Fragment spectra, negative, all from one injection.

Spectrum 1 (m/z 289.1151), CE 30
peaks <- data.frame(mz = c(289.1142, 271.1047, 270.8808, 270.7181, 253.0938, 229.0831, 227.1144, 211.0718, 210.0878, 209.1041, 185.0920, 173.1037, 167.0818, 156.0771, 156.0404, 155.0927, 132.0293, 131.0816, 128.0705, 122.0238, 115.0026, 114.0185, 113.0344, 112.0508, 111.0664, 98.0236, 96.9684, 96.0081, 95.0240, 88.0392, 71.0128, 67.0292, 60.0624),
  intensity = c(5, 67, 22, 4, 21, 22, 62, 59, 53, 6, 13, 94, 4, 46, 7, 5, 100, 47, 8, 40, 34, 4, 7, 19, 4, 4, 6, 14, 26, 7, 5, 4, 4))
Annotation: [M-H]- of C10H18N4O6: Argininosuccinic acid, N=C(NCCCC(N)C(=O)O)NC(CC(=O)O)C(=O)O. Likely class: Carboxylic acids and derivatives. Estimated probability 0.99. Observed at 11.9 min.
Peak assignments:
- 71.0128 = C3H3O2-
- 88.0392 = C3H6NO2-
- 95.0240 = C4H3N2O- loss of C6H14N2O5
- 96.0081 = C4H2NO2- loss of C6H15N3O4
- 98.0236 = C4H4NO2- loss of C6H13N3O4
- 111.0664 = C4H7N4- loss of C6H10O6
- 112.0508 = C4H6N3O- loss of C6H11NO5
- 113.0344 = C4H5N2O2- loss of C6H12N2O4
- 114.0185 = C4H4NO3- loss of C6H13N3O3
- 115.0026 = C4H3O4- loss of C6H14N4O2
- 122.0238 = C6H4NO2- loss of C4H13N3O4
- 128.0705 = C6H10NO2- loss of C4H7N3O4
- 131.0816 = C5H11N2O2- loss of C5H6N2O4
- 132.0293 = C4H6NO4- loss of C6H11N3O2
- 155.0927 = C6H11N4O- loss of C4H6O5
- 156.0404 = C5H6N3O3- loss of C5H11NO3
- 156.0771 = C6H10N3O2- loss of C4H7NO4
- 167.0818 = C8H11N2O2- loss of C2H6N2O4
- 173.1037 = C6H13N4O2- loss of C4H4O4
- 185.0920 = C8H13N2O3- loss of C2H4N2O3
- 210.0878 = C9H12N3O3- loss of CH5NO3
- 211.0718 = C9H11N2O4- loss of CH6N2O2
- 227.1144 = C9H15N4O3- loss of CH2O3
- 253.0938 = C10H13N4O4- loss of 2 H2O
- 289.1142 = C10H17N4O6- precursor
Chance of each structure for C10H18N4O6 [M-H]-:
- Argininosuccinic acid, N=C(NCCCC(N)C(=O)O)NC(CC(=O)O)C(=O)O, p=99%
- other, p=1%

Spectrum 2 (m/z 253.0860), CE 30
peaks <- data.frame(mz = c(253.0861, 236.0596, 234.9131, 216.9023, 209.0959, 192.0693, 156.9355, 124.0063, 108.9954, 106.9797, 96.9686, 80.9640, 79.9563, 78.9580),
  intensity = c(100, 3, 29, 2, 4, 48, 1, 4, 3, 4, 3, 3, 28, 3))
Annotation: Ion C8H17N2O5S-, likely [M-H]- of C8H18N2O5S; structure open. Likely class: Carboxylic acids and derivatives. Estimated probability 0.98. Observed at 12.5 min.
Peak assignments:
- 80.9640 = HO3S- loss of C8H16N2O2
- 106.9797 = C2H3O3S- loss of C6H14N2O2
- 108.9954 = C2H5O3S- loss of C6H12N2O2
- 124.0063 = C2H6NO3S- loss of C6H11NO2
- 192.0693 = C7H14NO3S- loss of CH3NO2
- 209.0959 = C7H17N2O3S- loss of CO2
- 253.0861 = C8H17N2O5S- precursor
Chance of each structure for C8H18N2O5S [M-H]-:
- NC(CCCCNCCS(=O)(=O)O)C(=O)O (in silico), p=20%
- NCCCCC(NCCS(=O)(=O)O)C(=O)O (in silico), p=3%
- other, p=77%

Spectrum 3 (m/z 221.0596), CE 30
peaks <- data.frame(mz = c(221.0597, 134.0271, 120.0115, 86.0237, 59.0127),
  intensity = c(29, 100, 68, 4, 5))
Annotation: [M-H]- of C7H14N2O4S: Cystathionine, NC(CCSCC(N)C(=O)O)C(=O)O. Likely class: Carboxylic acids and derivatives. Estimated probability 0.96. Observed at 12.4 min.
Peak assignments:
- 59.0127 = C2H3O2- acetate or sugar cross-ring ion
- 120.0115 = C3H6NO2S- loss of C4H7NO2
- 134.0271 = C4H8NO2S- loss of C3H5NO2
- 221.0597 = C7H13N2O4S- precursor
Chance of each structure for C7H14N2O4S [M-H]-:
- Cystathionine, NC(CCSCC(N)C(=O)O)C(=O)O, p=96%
- other, p=4%

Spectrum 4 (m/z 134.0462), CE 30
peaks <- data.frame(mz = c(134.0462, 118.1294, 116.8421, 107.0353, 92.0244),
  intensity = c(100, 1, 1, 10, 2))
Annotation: Ion formula C5H4N5-; adduct and structure open. Estimated probability 0.99. Observed at 20.7 min.
Peak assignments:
- 92.0244 = C4H2N3- loss of CH2N2
- 107.0353 = C4H3N4- loss of HCN
- 134.0462 = C5H4N5- precursor

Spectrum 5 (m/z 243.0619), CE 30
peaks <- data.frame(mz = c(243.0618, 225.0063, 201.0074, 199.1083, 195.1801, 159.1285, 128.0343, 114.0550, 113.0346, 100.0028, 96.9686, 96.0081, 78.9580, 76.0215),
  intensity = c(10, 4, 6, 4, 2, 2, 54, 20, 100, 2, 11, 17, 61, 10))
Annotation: Ion C9H11N2O6-, likely [M-H]- of C9H12N2O6; structure open. Likely class: Carboxylic acids and derivatives. Estimated probability 0.93. Observed at 11.4 min.
Peak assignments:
- 96.0081 = C4H2NO2- loss of C5H9NO4
- 113.0346 = C4H5N2O2- loss of C5H6O4
- 114.0550 = C5H8NO2- loss of C4H3NO4
- 128.0343 = C5H6NO3- loss of C4H5NO3
- 243.0618 = C9H11N2O6- precursor
Chance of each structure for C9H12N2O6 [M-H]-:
- NC1CC(=O)N(C(CCC(=O)O)C(=O)O)C1=O (in silico), p=12%
- NC(=O)C=CC(=O)NC(CCC(=O)O)C(=O)O (in silico), p=5%
- other, p=83%

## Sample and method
Organism: Mus musculus
Mass spectrometer: Thermo Q Exactive HF-X Orbitrap
Preparation in this study: Liver cryo-homogenized, 30 mg extracted with acetonitrile/methanol/water (4/4/2), dried; HILIC (ZIC-HILIC) LC-MS on Q Exactive HF-X, positive and negative modes.
Run details: material: Liver; extract: acetonitrile/methanol/water 4/4/2; genotype: hepatic Pptc7 knockout; treatment: fasting 18 h; method: HILIC negative mode
Study: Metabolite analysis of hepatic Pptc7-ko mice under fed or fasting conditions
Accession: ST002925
